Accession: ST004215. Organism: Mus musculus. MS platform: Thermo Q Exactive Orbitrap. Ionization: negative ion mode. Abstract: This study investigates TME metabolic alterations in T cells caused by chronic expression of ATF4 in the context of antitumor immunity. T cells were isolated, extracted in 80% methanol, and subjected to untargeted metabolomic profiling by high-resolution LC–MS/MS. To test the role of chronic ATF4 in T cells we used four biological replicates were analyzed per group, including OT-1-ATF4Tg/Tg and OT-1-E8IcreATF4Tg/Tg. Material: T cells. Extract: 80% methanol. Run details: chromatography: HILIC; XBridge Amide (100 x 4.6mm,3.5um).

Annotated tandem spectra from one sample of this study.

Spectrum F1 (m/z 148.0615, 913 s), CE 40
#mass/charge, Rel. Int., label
148.0617, 13, C5H10NO4- precursor
130.0507, 10, C5H8NO3- (loss of H2O)
120.0666, 100, C4H10NO3- (loss of CO)
106.8895, 3, 
100.0402, 10, C4H6NO2- (loss of CH4O2)
88.0405, 20, C3H6NO2- (loss of C2H4O2)
86.0251, 19, C3H4NO2- (loss of C2H6O2)
72.0456, 18, C3H6NO- (loss of C2H4O3)
70.0299, 90, C3H4NO- (loss of C2H6O3)
Call: The ion is C5H10NO4-. Confidence 1.00.

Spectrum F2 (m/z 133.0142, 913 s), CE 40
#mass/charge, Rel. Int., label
133.0142, 31, C4H5O5- precursor
115.0037, 100, C4H3O4- (loss of H2O)
96.9694, 8, 
89.0246, 12, C3H5O3- (loss of CO2)
87.0091, 16, C3H3O3- (loss of CH2O2)
72.9934, 5, C2HO3- (loss of C2H4O2)
71.0139, 61, C3H3O2- (loss of CH2O3)
62.9058, 4, 
59.0137, 9, C2H3O2- (loss of C2H2O3)
Call: The ion is C4H5O5-. Confidence 1.00.

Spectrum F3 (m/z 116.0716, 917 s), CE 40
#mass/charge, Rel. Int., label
116.0718, 100, C5H10NO2- precursor
95.9093, 2, 
74.0250, 4, C2H4NO2- (loss of C3H6)
73.0298, 2, C3H5O2- (loss of C2H5N)
Call: The ion is C5H10NO2-. Confidence 0.99.

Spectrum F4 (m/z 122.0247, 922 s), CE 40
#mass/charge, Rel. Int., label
122.0249, 37, C6H4NO2- precursor
94.0298, 4, C5H4NO- (loss of CO)
91.0342, 3, 
78.0351, 100, C5H4N- (loss of CO2)
Call: Likely formula C6H5NO2 ([M-H]-, ion C6H4NO2-). Confidence 0.98.
Possible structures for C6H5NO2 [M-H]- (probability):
  nicotinic acid, O=C(O)c1cccnc1, p=0.36
  Isonicotinic acid, O=C(O)c1ccncc1, p=0.04
  none of these, p=0.60

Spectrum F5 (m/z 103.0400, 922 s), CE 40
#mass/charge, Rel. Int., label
103.0400, 75, C4H7O3- precursor
101.0243, 18, 
88.0562, 5, 
85.0298, 36, C4H5O2- (loss of H2O)
74.0249, 10, 
73.0297, 30, C3H5O2- (loss of CH2O)
72.0091, 4, 
59.0137, 88, C2H3O2- (loss of C2H4O)
57.0344, 100, C3H5O- (loss of CH2O2)
51.0021, 3, 
Call: The ion is C4H7O3-. Confidence 1.00.

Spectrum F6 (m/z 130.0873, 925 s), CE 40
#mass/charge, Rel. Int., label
130.0874, 100, C6H12NO2- precursor
85.0661, 3, C5H9O- (loss of CH3NO)
60.0096, 2, CH2NO2- (loss of C5H10)
56.0239, 2, 
Call: The ion is C6H12NO2-. Confidence 1.00.

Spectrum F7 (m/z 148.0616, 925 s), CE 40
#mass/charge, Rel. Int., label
148.0615, 11, C5H10NO4- precursor
130.0511, 9, C5H8NO3- (loss of H2O)
120.0666, 100, C4H10NO3- (loss of CO)
118.9400, 3, 
100.0404, 13, C4H6NO2- (loss of CH4O2)
88.0407, 18, C3H6NO2- (loss of C2H4O2)
86.0251, 15, C3H4NO2- (loss of C2H6O2)
80.0298, 4, 
72.0455, 22, C3H6NO- (loss of C2H4O3)
70.0299, 82, C3H4NO- (loss of C2H6O3)
59.0134, 4, 
56.8888, 3, 
Call: The ion is C5H10NO4-. Confidence 1.00.

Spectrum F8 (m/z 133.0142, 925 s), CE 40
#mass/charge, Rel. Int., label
133.0141, 25, C4H5O5- precursor
115.0037, 100, C4H3O4- (loss of H2O)
89.0247, 10, C3H5O3- (loss of CO2)
87.0453, 4, 
87.0090, 18, C3H3O3- (loss of CH2O2)
72.9932, 5, C2HO3- (loss of C2H4O2)
72.9682, 4, 
71.0139, 56, C3H3O2- (loss of CH2O3)
59.0138, 6, C2H3O2- (loss of C2H2O3)
55.9789, 3, 
Call: The ion is C4H5O5-. Confidence 1.00.

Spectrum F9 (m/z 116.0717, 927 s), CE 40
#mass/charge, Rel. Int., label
116.0717, 100, C5H10NO2- precursor
74.0249, 4, C2H4NO2- (loss of C3H6)
73.9747, 2, 
73.0296, 4, C3H5O2- (loss of C2H5N)
Call: The ion is C5H10NO2-. Confidence 0.99.

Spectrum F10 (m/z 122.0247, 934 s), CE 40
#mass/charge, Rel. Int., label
122.0247, 43, C6H4NO2- precursor
93.0343, 4, 
83.9254, 3, 
78.0351, 100, C5H4N- (loss of CO2)
66.0348, 4, 
Call: Likely formula C6H5NO2 ([M-H]-, ion C6H4NO2-). Confidence 0.98.
Possible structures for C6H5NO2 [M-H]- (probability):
  nicotinic acid, O=C(O)c1cccnc1, p=0.41
  Isonicotinic acid, O=C(O)c1ccncc1, p=0.09
  none of these, p=0.50

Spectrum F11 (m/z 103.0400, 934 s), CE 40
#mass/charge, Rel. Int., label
103.0400, 82, C4H7O3- precursor
101.0244, 21, 
95.0535, 5, 
87.0715, 5, 
85.0297, 40, C4H5O2- (loss of H2O)
73.0295, 40, C3H5O2- (loss of CH2O)
72.0092, 4, 
59.0137, 100, C2H3O2- (loss of C2H4O)
57.0344, 99, C3H5O- (loss of CH2O2)
Call: The ion is C4H7O3-. Confidence 1.00.

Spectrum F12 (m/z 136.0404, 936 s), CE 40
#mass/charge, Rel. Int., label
136.0405, 22, C7H6NO2- precursor
119.0173, 5, 
109.0417, 5, 
108.0456, 30, C6H6NO- (loss of CO)
106.8745, 5, 
95.9134, 4, 
93.0463, 6, 
93.0345, 20, C6H5O- (loss of HNCO)
92.0507, 100, C6H6N- (loss of CO2)
83.1075, 4, 
76.9705, 5, 
55.0541, 4, 
Call: Likely formula C7H7NO2 ([M-H]-, ion C7H6NO2-). Confidence 0.96.
Possible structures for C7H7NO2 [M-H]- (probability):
  2-Aminobenzoic acid, Nc1ccccc1C(=O)O, p=0.05
  N-hydroxy-N-phenylformamide, O=CN(O)c1ccccc1, p=0.03
  4-aminobenzoic acid, Nc1ccc(C(=O)O)cc1, p=0.03
  none of these, p=0.89
